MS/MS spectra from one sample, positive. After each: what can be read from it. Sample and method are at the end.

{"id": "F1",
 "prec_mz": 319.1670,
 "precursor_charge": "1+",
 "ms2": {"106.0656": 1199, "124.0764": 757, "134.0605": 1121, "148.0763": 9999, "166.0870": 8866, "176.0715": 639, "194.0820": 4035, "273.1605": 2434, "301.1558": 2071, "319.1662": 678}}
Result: C17H23N2O4+; most likely C17H22N2O4 as [M+H]+. No structure assigned. Observed at 4.9 min.
Fragment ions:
- 106.0656 C7H8N+
- 124.0764 C7H10NO+
- 134.0605 C8H8NO+
- 148.0763 C9H10NO+
- 166.0870 C9H12NO2+
- 176.0715 C10H10NO2+
- 194.0820 C10H12NO3+
- 273.1605 C16H21N2O2+ (loss of CH2O2)
- 301.1558 C17H21N2O3+ (loss of H2O)
- 319.1662 C17H23N2O4+ (precursor)

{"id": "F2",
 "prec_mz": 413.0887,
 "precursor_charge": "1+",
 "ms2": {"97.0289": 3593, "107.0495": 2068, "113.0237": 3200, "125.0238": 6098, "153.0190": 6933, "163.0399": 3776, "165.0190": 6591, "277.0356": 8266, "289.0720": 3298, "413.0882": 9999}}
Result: Composition C21H17O9+; not identified further. Class: Flavonoids. Observed at 4.9 min.
Fragment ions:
- 97.0289 C5H5O2+
- 107.0495 C7H7O+
- 113.0237 C5H5O3+
- 125.0238 C6H5O3+
- 153.0190 C7H5O4+
- 163.0399 C9H7O3+
- 165.0190 C8H5O4+
- 277.0356 C13H9O7+
- 289.0720 C15H13O6+
- 413.0882 C21H17O9+ (precursor)

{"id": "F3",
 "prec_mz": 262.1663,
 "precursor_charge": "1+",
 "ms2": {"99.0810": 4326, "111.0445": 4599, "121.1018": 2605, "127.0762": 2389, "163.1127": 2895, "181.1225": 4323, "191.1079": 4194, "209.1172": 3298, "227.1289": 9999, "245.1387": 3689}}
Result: Composition C12H24NO5+; not identified further. Observed at 4.9 min.
Fragment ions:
- 99.0810 C6H11O+
- 111.0445 C6H7O2+
- 121.1018 C9H13+
- 127.0762 C7H11O2+
- 163.1127 C11H15O+ (loss of CH9NO4)
- 181.1225 C11H17O2+ (loss of CH7NO3)
- 191.1079 C12H15O2+ (loss of H9NO3)
- 209.1172 C12H17O3+ (loss of 2 H2O + NH3)
- 227.1289 C12H19O4+ (loss of H2O + NH3)
- 245.1387 C12H21O5+ (loss of NH3)

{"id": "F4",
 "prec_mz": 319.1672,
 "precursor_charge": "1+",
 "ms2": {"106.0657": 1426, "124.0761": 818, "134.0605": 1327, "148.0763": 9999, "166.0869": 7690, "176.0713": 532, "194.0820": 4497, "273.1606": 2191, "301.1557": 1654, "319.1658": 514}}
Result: C17H23N2O4+; most likely C17H22N2O4 as [M+H]+. No structure assigned. Observed at 4.9 min.
Fragment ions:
- 106.0657 C7H8N+
- 124.0761 C7H10NO+
- 134.0605 C8H8NO+
- 148.0763 C9H10NO+
- 166.0869 C9H12NO2+
- 176.0713 C10H10NO2+
- 194.0820 C10H12NO3+
- 273.1606 C16H21N2O2+ (loss of CH2O2)
- 301.1557 C17H21N2O3+ (loss of H2O)
- 319.1658 C17H23N2O4+ (precursor)

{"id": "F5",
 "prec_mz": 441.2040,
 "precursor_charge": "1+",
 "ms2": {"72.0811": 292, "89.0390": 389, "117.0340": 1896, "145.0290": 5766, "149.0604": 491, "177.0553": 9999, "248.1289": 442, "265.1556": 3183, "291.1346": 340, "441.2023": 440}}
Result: [M+H]+ of C24H28N2O6. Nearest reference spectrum Diferuloyl putrescine, COc1cc(C=CC(=O)NCCCCNC(=O)C=Cc2ccc(O)c(OC)c2)ccc1O; the fit is partial, so an isomer is as likely. (Phenols). Observed at 4.9 min.
Fragment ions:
- 117.0340 C8H5O+
- 145.0290 C9H5O2+
- 149.0604 C9H9O2+
- 177.0553 C10H9O3+
- 248.1289 C14H18NO3+
- 265.1556 C14H21N2O3+
- 291.1346 C15H19N2O4+
- 441.2023 C24H29N2O6+ (precursor)

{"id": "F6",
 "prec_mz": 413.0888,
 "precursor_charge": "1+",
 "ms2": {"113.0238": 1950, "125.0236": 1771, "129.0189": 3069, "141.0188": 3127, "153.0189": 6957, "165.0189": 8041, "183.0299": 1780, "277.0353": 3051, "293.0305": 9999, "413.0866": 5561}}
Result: Ion formula probably C21H17O9+. Observed at 5.0 min.
Fragment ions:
- 113.0238 C5H5O3+
- 125.0236 C6H5O3+
- 129.0189 C5H5O4+
- 141.0188 C6H5O4+
- 153.0189 C7H5O4+
- 165.0189 C8H5O4+
- 183.0299 C8H7O5+
- 277.0353 C13H9O7+
- 293.0305 C13H9O8+
- 413.0866 C21H17O9+ (precursor)

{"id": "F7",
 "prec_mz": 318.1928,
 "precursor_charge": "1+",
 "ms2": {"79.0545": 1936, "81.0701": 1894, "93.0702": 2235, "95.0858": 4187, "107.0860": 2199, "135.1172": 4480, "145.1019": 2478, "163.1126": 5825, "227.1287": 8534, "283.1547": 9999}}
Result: C15H28NO6+; most likely C15H24O6 as [M+NH4]+. No structure assigned. Observed at 5.0 min.
Fragment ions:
- 79.0545 C6H7+
- 81.0701 C6H9+
- 93.0702 C7H9+
- 95.0858 C7H11+
- 107.0860 C8H11+
- 135.1172 C10H15+
- 145.1019 C11H13+
- 163.1126 C11H15O+
- 227.1287 C12H19O4+ (loss of C3H9NO2)
- 283.1547 C15H23O5+ (loss of H2O + NH3)

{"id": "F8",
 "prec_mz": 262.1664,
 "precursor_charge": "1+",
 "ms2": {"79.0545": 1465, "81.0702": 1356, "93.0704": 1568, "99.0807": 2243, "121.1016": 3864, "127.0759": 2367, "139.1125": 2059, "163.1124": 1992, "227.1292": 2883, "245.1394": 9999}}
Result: Composition C12H24NO5+; not identified further. Observed at 5.0 min.
Fragment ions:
- 79.0545 C6H7+
- 81.0702 C6H9+
- 93.0704 C7H9+
- 99.0807 C6H11O+
- 121.1016 C9H13+
- 127.0759 C7H11O2+
- 139.1125 C9H15O+
- 163.1124 C11H15O+ (loss of CH9NO4)
- 227.1292 C12H19O4+ (loss of H2O + NH3)
- 245.1394 C12H21O5+ (loss of NH3)

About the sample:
Species: Mus musculus
Mass spectrometer: Q Exactive
Dataset: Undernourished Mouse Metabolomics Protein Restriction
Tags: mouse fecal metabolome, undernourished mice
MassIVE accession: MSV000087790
